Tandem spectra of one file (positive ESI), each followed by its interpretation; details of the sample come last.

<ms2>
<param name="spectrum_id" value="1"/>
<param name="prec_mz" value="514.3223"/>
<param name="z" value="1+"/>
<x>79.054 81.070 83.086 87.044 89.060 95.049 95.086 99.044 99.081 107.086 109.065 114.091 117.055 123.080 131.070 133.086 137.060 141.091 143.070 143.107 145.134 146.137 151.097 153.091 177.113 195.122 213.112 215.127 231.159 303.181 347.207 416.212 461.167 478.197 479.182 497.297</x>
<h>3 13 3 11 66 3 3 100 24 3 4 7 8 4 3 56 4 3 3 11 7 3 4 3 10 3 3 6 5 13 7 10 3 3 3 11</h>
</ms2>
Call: C23H48NO11+; most likely C23H44O11 as [M+NH4]+. No structure assigned. (p = 0.95). Eluted at 380 s.
Annotated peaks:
497.297 C23H45O11+
416.212 C16H34NO11+
231.159 C12H23O4+
215.127 C11H19O4+
177.113 C8H17O4+
143.107 C8H15O2+
133.086 C6H13O3+
117.055 C5H9O3+
99.081 C6H11O+
99.044 C5H7O2+
89.060 C4H9O2+
87.044 C4H7O2+
81.070 C6H9+

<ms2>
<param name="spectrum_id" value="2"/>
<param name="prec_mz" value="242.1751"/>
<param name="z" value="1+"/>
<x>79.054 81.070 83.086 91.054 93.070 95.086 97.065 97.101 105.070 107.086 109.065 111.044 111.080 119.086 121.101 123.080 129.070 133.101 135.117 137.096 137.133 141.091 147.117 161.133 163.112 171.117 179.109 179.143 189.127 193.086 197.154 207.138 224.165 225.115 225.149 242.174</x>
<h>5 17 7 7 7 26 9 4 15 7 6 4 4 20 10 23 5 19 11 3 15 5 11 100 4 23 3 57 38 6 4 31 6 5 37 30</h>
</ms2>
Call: Ion formula C13H24NO3+; adduct and structure open. (p = 0.99). Eluted at 376 s.
Annotated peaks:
242.174 precursor
225.149 C13H21O3+
224.165 C13H22NO2+
207.138 C13H19O2+
189.127 C13H17O+
179.143 C12H19O+
171.117 C13H15+
163.112 C11H15O+
161.133 C12H17+
147.117 C11H15+
141.091 C8H13O2+
137.133 C10H17+
135.117 C10H15+
133.101 C10H13+
129.070 C10H9+
123.080 C8H11O+
121.101 C9H13+
119.086 C9H11+
111.080 C7H11O+
111.044 C6H7O2+
109.065 C7H9O+
107.086 C8H11+
105.070 C8H9+
97.065 C6H9O+
95.086 C7H11+
93.070 C7H9+
91.054 C7H7+
83.086 C6H11+
81.070 C6H9+
79.054 C6H7+

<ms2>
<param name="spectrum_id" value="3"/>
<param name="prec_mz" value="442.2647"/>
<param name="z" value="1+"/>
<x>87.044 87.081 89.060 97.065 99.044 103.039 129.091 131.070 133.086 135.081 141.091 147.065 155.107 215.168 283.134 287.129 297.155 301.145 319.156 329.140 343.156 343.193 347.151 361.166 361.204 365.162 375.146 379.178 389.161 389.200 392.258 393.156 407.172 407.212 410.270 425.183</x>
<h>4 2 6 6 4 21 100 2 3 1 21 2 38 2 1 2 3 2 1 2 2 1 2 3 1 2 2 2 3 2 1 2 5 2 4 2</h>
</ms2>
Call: C19H40NO10+; most likely C19H36O10 as [M+NH4]+. No structure assigned. Class: Carboxylic acids and derivatives. (p = 0.96). Eluted at 377 s.
Annotated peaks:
155.107 C9H15O2+
141.091 C8H13O2+
129.091 C7H13O2+
103.039 C4H7O3+
99.044 C5H7O2+
97.065 C6H9O+
89.060 C4H9O2+

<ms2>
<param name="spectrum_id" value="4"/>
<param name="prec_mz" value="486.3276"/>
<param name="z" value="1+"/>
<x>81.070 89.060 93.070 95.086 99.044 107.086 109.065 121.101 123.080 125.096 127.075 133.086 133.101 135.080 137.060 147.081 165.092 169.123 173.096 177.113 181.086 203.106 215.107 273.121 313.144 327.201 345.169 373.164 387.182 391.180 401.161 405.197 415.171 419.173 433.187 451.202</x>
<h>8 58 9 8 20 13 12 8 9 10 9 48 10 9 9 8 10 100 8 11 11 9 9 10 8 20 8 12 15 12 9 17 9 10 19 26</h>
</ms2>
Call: C22H48NO10+; most likely C22H44O10 as [M+NH4]+. No structure assigned. Class: Fatty Acyls. (p = 0.93). Eluted at 380 s.
Annotated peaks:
327.201 C14H31O8+
215.107 C14H15O2+
203.106 C13H15O2+
181.086 C10H13O3+
177.113 C8H17O4+
173.096 C12H13O+
169.123 C10H17O2+
165.092 C10H13O2+
147.081 C10H11O+
137.060 C8H9O2+
135.080 C9H11O+
133.101 C10H13+
133.086 C6H13O3+
127.075 C7H11O2+
125.096 C8H13O+
123.080 C8H11O+
121.101 C9H13+
109.065 C7H9O+
107.086 C8H11+
99.044 C5H7O2+
95.086 C7H11+
93.070 C7H9+
89.060 C4H9O2+
81.070 C6H9+

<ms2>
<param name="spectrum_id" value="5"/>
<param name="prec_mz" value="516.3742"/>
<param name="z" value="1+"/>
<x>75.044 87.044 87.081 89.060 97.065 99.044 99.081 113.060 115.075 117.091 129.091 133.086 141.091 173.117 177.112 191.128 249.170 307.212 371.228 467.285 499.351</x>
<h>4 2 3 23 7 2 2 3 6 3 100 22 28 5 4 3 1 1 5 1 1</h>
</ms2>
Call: C24H54NO10+; most likely C24H50O10 as [M+NH4]+. No structure assigned. (p = 0.94). Eluted at 380 s.
Annotated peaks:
371.228 C16H35O9+
177.112 C8H17O4+
173.117 C9H17O3+
141.091 C8H13O2+
133.086 C6H13O3+
129.091 C7H13O2+
115.075 C6H11O2+
97.065 C6H9O+
89.060 C4H9O2+
75.044 C3H7O2+

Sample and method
Source given for the study: Ocean Environmental Samples
Mass spectrometer: Q Exactive
This injection: method: Q Exactive
Study: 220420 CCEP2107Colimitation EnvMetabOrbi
